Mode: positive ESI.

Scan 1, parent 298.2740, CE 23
major (30-100%): 245.2275, 263.2364 [C18H31O+], 281.2480 [C18H33O2+], 298.2734 [precursor] | moderate (10-30%): 66.0714, 92.0927, 97.0644 [C6H9O+], 111.1165 [C8H15+], 123.8382, 268.0742
-> Composition C18H36NO2+; not identified further. Estimated probability 1.00. tR 2.2 min.

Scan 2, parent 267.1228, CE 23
major (30-100%): 267.1226 [precursor] | moderate (10-30%): 107.0490 [C7H7O+] | minor (0-10%): 62.9817, 71.0491 [C4H7O+], 83.0491 [C5H7O+], 101.0596 [C5H9O2+], 149.0597 [C9H9O2+], 159.0807 [C11H11O+], 161.0805 [C7H13O4+], 249.1844
-> Composition C14H19O5+; not identified further. Estimated probability 0.99. tR 2.2 min.

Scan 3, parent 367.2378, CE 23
major (30-100%): 176.1431 [C12H18N+ (piece *C(CC)(Cc1ccccc1)N(C)C)], 367.2379 [precursor] | moderate (10-30%): 190.0861 [C11H12NO2+ (piece *C(=O)c1ccc(N2CCOCC2)cc1)], 294.1853 [C20H24NO+], 322.1803 [C21H24NO2+] | minor (0-10%): 79.0601, 80.9478, 133.1490, 331.0113, 340.8228
-> [M+H]+ of C23H30N2O2: 2-Benzyl-2-dimethylamino-1-(4-morpholinophenyl)-1-butanone, CCC(Cc1ccccc1)(C(=O)c1ccc(N2CCOCC2)cc1)N(C)C. Class: Oxazinanes. Estimated probability 0.92. tR 2.3 min.
Candidates for C23H30N2O2 [M+H]+, with the chance of each: 2-Benzyl-2-dimethylamino-1-(4-morpholinophenyl)-1-butanone, CCC(Cc1ccccc1)(C(=O)c1ccc(N2CCOCC2)cc1)N(C)C 92% | not listed 8%

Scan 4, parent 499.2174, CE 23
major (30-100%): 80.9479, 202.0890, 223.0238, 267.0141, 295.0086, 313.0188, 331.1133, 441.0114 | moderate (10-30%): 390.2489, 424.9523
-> Unassigned. tR 2.3 min.

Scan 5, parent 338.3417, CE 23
major (30-100%): 338.3414 [precursor] | moderate (10-30%): 321.3151 [C22H41O+] | minor (0-10%): 99.1178 [C7H15+], 197.1296, 303.3045 [C22H39+]
-> Composition C22H44NO+; not identified further. Estimated probability 0.93. tR 2.3 min.

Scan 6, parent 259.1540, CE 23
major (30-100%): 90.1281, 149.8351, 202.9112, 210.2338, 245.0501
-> Not annotated. tR 2.4 min.

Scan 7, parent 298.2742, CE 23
major (30-100%): 245.2264 [C18H29+], 263.2370 [C18H31O+], 281.2478 [C18H33O2+], 298.2739 [precursor] | moderate (10-30%): 93.9058, 97.1015 [C7H13+], 122.8827, 122.9796, 163.1680, 294.7942
-> Composition C18H36NO2+; not identified further. Estimated probability 1.00. tR 2.4 min.
Candidates for C18H32O2 [M+NH4]+, with the chance of each: 5-(Tetradec-5-en-1-yl)oxolan-2-one, CCCCCCCCC=CCCCCC1CCC(=O)O1 11% | 6-[(Z)-tridec-4-enyl]oxan-2-one, CCCCCCCCC=CCCCC1CCCC(=O)O1 6% | 3-methylidene-5-tridecyloxolan-2-one, C=C1CC(CCCCCCCCCCCCC)OC1=O 4% | not listed 79%

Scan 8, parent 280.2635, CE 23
major (30-100%): 263.2368 [C18H31O+], 280.2633 [precursor] | moderate (10-30%): 91.0223, 245.2273
-> Composition C18H34NO+; not identified further. Estimated probability 1.00. tR 2.4 min.

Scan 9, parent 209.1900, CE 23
major (30-100%): 209.1897 [precursor] | minor (0-10%): 83.0855 [C6H11+], 95.0855 [C7H11+], 109.1011 [C8H13+], 125.0960 [C8H13O+], 135.1167 [C10H15+], 151.1481 [C11H19+], 153.1273 [C10H17O+], 167.1426 [C11H19O+], 191.1796 [C14H23+]
-> Composition C14H25O+; not identified further. Estimated probability 1.00. tR 2.4 min.
Candidates, with the chance of each: 2,4,7,9-Tetramethyl-5-decyne-4,7-diol, CC(C)CC(C)(O)C#CC(C)(O)CC(C)C as [M+H-H2O]+ 30% | 1,3a,7,7,7a-pentamethyl-3,4,5,6-tetrahydro-1H-inden-2-one, CC1C(=O)CC2(C)CCCC(C)(C)C12C as [M+H]+ 6% | 2-hexyl-4,4-dimethylcyclohex-2-en-1-one, CCCCCCC1=CC(C)(C)CCC1=O as [M+H]+ 3% | 3-hexyl-5,5-dimethylcyclohex-2-en-1-one, CCCCCCC1=CC(=O)CC(C)(C)C1 as [M+H]+ 3% | not listed 58%

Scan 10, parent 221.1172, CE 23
major (30-100%): 221.1172 [precursor] | minor (0-10%): 83.0855 [C6H11+], 109.1009 [C8H13+], 119.8799, 137.0961 [C9H13O+], 156.8723, 161.0961 [C11H13O+], 167.9977, 203.1437, 203.1798
-> Composition C13H17O3+; not identified further. Estimated probability 0.93. tR 2.5 min.

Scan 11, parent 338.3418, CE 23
major (30-100%): 338.3415 [precursor] | moderate (10-30%): 321.3146 [C22H41O+] | minor (0-10%): 113.0016, 147.0718, 147.8587, 303.3045 [C22H39+]
-> Composition C22H44NO+; not identified further. Estimated probability 0.98. tR 2.5 min.

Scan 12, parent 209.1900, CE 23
major (30-100%): 91.0542 [C7H7+] | moderate (10-30%): 57.0697 [C4H9+], 80.9482, 95.0855 [C7H11+], 105.0699 [C8H9+], 155.1339, 159.7974, 202.0656
-> Composition C14H25O+; not identified further. Estimated probability 0.90. tR 2.5 min.

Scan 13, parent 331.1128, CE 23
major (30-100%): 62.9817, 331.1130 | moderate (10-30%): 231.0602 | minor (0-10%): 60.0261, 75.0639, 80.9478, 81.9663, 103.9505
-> No annotation. tR 2.6 min.

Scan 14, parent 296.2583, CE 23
major (30-100%): 52.9686, 135.0104, 279.2315 [C18H31O2+], 296.2586 [precursor] | moderate (10-30%): 90.9112
-> Composition C18H34NO2+; not identified further. Estimated probability 0.99. tR 2.6 min.

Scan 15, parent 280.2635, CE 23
major (30-100%): 263.2369 [C18H31O+], 280.2629 [precursor] | moderate (10-30%): 52.9603, 118.0710, 245.2269 [C18H29+] | minor (0-10%): 153.9823, 218.9041
-> Composition C18H34NO+; not identified further. Estimated probability 0.99. tR 2.6 min.

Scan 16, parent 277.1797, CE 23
major (30-100%): 277.1795 [precursor] | minor (0-10%): 62.0580, 121.9742, 160.1208, 206.8499, 221.1162 [C13H17O3+], 231.1751 [C16H23O+], 235.1691 [C15H23O2+], 262.9707
-> Composition C17H25O3+; not identified further. Estimated probability 0.93. tR 2.6 min.

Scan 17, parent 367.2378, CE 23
major (30-100%): 176.1434 [C12H18N+ (piece *C(CC)(Cc1ccccc1)N(C)C)], 367.2374 [precursor] | moderate (10-30%): 190.0863 [C11H12NO2+ (piece *C(=O)c1ccc(N2CCOCC2)cc1)], 294.1855 [C20H24NO+], 322.1796 [C21H24NO2+] | minor (0-10%): 72.0919, 127.1005, 151.8283, 164.9298, 265.1059
-> [M+H]+ of C23H30N2O2: 2-Benzyl-2-dimethylamino-1-(4-morpholinophenyl)-1-butanone, CCC(Cc1ccccc1)(C(=O)c1ccc(N2CCOCC2)cc1)N(C)C. Class: Oxazinanes. Estimated probability 0.92. tR 2.6 min.
Candidates for C23H30N2O2 [M+H]+, with the chance of each: 2-Benzyl-2-dimethylamino-1-(4-morpholinophenyl)-1-butanone, CCC(Cc1ccccc1)(C(=O)c1ccc(N2CCOCC2)cc1)N(C)C 92% | not listed 8%

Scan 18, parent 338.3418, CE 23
major (30-100%): 338.3415 [precursor] | moderate (10-30%): 303.3039 [C22H39+], 321.3151 [C22H41O+] | minor (0-10%): 50.9587, 69.0698 [C5H9+], 94.0303, 107.8758, 163.1478 [C12H19+], 163.7935, 164.8187
-> Composition C22H44NO+; not identified further. Estimated probability 0.97. tR 2.7 min.

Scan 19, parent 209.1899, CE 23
major (30-100%): 209.1897 [precursor] | minor (0-10%): 83.0855 [C6H11+], 95.0854 [C7H11+], 109.1011 [C8H13+], 125.0960 [C8H13O+], 135.1167 [C10H15+], 151.1480 [C11H19+], 153.1273 [C10H17O+], 167.1429 [C11H19O+], 191.1793 [C14H23+]
-> Composition C14H25O+; not identified further. Estimated probability 1.00. tR 2.7 min.
Candidates, with the chance of each: 2,4,7,9-Tetramethyl-5-decyne-4,7-diol, CC(C)CC(C)(O)C#CC(C)(O)CC(C)C as [M+H-H2O]+ 30% | 1,3a,7,7,7a-pentamethyl-3,4,5,6-tetrahydro-1H-inden-2-one, CC1C(=O)CC2(C)CCCC(C)(C)C12C as [M+H]+ 6% | 2-hexyl-4,4-dimethylcyclohex-2-en-1-one, CCCCCCC1=CC(C)(C)CCC1=O as [M+H]+ 3% | 3-hexyl-5,5-dimethylcyclohex-2-en-1-one, CCCCCCC1=CC(=O)CC(C)(C)C1 as [M+H]+ 3% | not listed 58%

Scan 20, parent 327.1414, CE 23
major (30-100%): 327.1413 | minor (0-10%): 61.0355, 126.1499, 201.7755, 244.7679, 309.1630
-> No annotation. tR 2.8 min.

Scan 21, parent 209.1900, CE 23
major (30-100%): 209.1898 [precursor] | minor (0-10%): 83.0855 [C6H11+], 95.0855 [C7H11+], 109.1011 [C8H13+], 125.0961 [C8H13O+], 135.1168 [C10H15+], 151.1482 [C11H19+], 153.1274 [C10H17O+], 167.1433 [C11H19O+], 191.1796 [C14H23+]
-> Composition C14H25O+; not identified further. Estimated probability 1.00. tR 2.9 min.

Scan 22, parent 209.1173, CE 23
major (30-100%): 95.0854 [C7H11+], 125.0960 [C8H13O+], 135.0805 [C9H11O+], 135.1168 [C10H15+], 151.1481, 153.1274 [C10H17O+], 191.1795, 209.1174 [precursor] | moderate (10-30%): 83.0855 [C6H11+], 109.1011 [C8H13+]
-> Composition C12H17O3+; not identified further. Estimated probability 1.00. tR 3.0 min.

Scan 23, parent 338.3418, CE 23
major (30-100%): 338.3419 [precursor] | moderate (10-30%): 303.3048 [C22H39+], 321.3151 [C22H41O+] | minor (0-10%): 111.0810 [C7H11O+], 113.1259, 249.7995
-> Composition C22H44NO+; not identified further. Estimated probability 0.97. tR 3.0 min.

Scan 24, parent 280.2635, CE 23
major (30-100%): 280.2635 [precursor] | moderate (10-30%): 245.2262 [C18H29+], 263.2370 [C18H31O+] | minor (0-10%): 75.0690, 82.9449, 84.8661, 89.9828, 109.1011 [C8H13+], 193.1553, 255.2860
-> Composition C18H34NO+; not identified further. Class: Fatty Acyls. Possibly formed in the source. Estimated probability 0.99. tR 3.1 min.

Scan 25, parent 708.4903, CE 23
major (30-100%): 80.9479, 89.0599 [C4H9O2+], 133.0863 [C6H13O3+], 277.2169 [C18H29O2+], 321.2433 [C20H33O3+], 377.8760, 691.4625 [C36H67O12+], 708.4906 [precursor] | moderate (10-30%): 88.9675, 500.0193
-> Ion C36H70NO12+, likely [M+NH4]+ of C36H66O12; structure open. Estimated probability 0.91. tR 3.1 min.
Candidates for C36H66O12 [M+NH4]+, with the chance of each: CCCCCCCCc1ccc(OCCOCCOCCOCCOCCOCCOCCOCCOCCOCCOCCO)cc1 42% | Octoxynol-11, CC(C)(C)CC(C)(C)c1ccc(OCCOCCOCCOCCOCCOCCOCCOCCOCCOCCOCCO)cc1 36% | not listed 22%

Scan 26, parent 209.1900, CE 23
major (30-100%): 209.1898 [precursor] | minor (0-10%): 83.0855 [C6H11+], 95.0854 [C7H11+], 109.1011 [C8H13+], 125.0961 [C8H13O+], 135.0802, 135.1167 [C10H15+], 151.1480 [C11H19+], 153.1274 [C10H17O+], 191.1793 [C14H23+]
-> Composition C14H25O+; not identified further. Estimated probability 1.00. tR 3.1 min.
Candidates, with the chance of each: 2,4,7,9-Tetramethyl-5-decyne-4,7-diol, CC(C)CC(C)(O)C#CC(C)(O)CC(C)C as [M+H-H2O]+ 30% | 1,3a,7,7,7a-pentamethyl-3,4,5,6-tetrahydro-1H-inden-2-one, CC1C(=O)CC2(C)CCCC(C)(C)C12C as [M+H]+ 6% | 2-hexyl-4,4-dimethylcyclohex-2-en-1-one, CCCCCCC1=CC(C)(C)CCC1=O as [M+H]+ 3% | 3-hexyl-5,5-dimethylcyclohex-2-en-1-one, CCCCCCC1=CC(=O)CC(C)(C)C1 as [M+H]+ 3% | not listed 58%

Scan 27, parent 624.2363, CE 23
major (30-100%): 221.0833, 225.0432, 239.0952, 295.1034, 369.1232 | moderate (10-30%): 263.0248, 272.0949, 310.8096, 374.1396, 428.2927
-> No confident match or formula. tR 3.1 min.

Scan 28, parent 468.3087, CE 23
major (30-100%): 184.0734 [C5H15NO4P+], 468.3076 [precursor] | moderate (10-30%): 104.1068 [C5H14NO+], 188.9751, 202.0658, 263.2370, 280.2631 [C18H34NO+], 283.1757, 450.2987 [C22H45NO6P+], 465.9538
-> lysophosphatidylcholine; LPC 14:0; C22H46NO7P; [M+H]+. tR 3.1 min.

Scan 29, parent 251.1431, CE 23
major (30-100%): 105.0698 [C8H9+], 131.0855 [C10H11+], 251.1430 [precursor] | moderate (10-30%): 79.0358, 135.0806 [C9H11O+], 136.0306, 185.1954, 233.1321 [C18H17+]
-> Composition C18H19O+; not identified further. Estimated probability 1.00. tR 3.1 min.

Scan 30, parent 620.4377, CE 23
major (30-100%): 89.0597 [C4H9O2+], 131.9774, 133.0860 [C6H13O3+], 177.1125 [C8H17O4+], 202.0657 [C15H8N+], 277.2159 [C18H29O2+], 481.9433, 603.4106 [C32H59O10+], 620.4354 [precursor]
-> Composition C32H62NO10+; not identified further. Class: Benzene and substituted derivatives. Estimated probability 1.00. tR 3.1 min.

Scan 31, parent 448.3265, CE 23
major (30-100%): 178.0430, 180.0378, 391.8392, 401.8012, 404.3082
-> No confident match or formula. tR 3.2 min.

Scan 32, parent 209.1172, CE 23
major (30-100%): 95.0855 [C7H11+], 125.0959 [C8H13O+], 135.0803 [C9H11O+], 153.1273 [C10H17O+], 209.1172 [precursor] | moderate (10-30%): 109.1012 [C8H13+], 135.1166 [C10H15+], 149.0233, 151.1481, 191.1792
-> Composition C12H17O3+; not identified further. Estimated probability 1.00. tR 3.2 min.

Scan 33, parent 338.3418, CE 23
major (30-100%): 338.3418 [precursor] | moderate (10-30%): 303.3045 [C22H39+], 321.3148 [C22H41O+] | minor (0-10%): 83.0852 [C6H11+], 163.1489 [C12H19+]
-> Composition C22H44NO+; not identified further. Estimated probability 1.00. tR 3.2 min.

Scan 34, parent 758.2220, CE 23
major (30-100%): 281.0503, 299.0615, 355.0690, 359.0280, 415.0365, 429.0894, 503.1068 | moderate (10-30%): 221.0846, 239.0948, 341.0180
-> Not annotated. tR 3.2 min.

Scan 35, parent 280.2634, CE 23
major (30-100%): 263.2366 [C18H31O+], 280.2637 [precursor] | moderate (10-30%): 245.2271 [C18H29+] | minor (0-10%): 50.0736, 103.1421, 131.0082, 138.0132, 175.1951, 190.0310, 229.8085
-> Composition C18H34NO+; not identified further. Estimated probability 0.97. tR 3.2 min.

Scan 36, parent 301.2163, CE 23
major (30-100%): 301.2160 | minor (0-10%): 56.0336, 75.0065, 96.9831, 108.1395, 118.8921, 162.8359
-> No annotation. tR 3.3 min.

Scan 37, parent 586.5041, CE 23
major (30-100%): 369.2990 [C22H41O4+], 397.3302 [C24H45O4+], 425.3617 [C26H49O4+] | moderate (10-30%): 100.9894, 105.0702 [C8H9+], 500.7109
-> Ion C34H68NO6+, likely [M+NH4]+ of C34H64O6; structure open. Class: Glycerolipids. Estimated probability 0.96. tR 3.3 min.

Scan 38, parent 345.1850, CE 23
major (30-100%): 131.0855 [C10H11+], 223.1116 [C16H15O+], 233.1329 [C18H17+], 251.1435 [C18H19O+], 308.8831 | moderate (10-30%): 190.0226
-> Tentative composition C24H25O2+. Estimated probability 0.81. tR 3.4 min.

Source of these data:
Organism: Homo sapiens
MS platform: Thermo Orbitrap Exploris 240
Material: cultured fibroblast cells
Treatment: HCMV infection (TB40/E-GFP)
Time: 72 hours post infection
Strain: HFF-hTERT fibroblasts
Title: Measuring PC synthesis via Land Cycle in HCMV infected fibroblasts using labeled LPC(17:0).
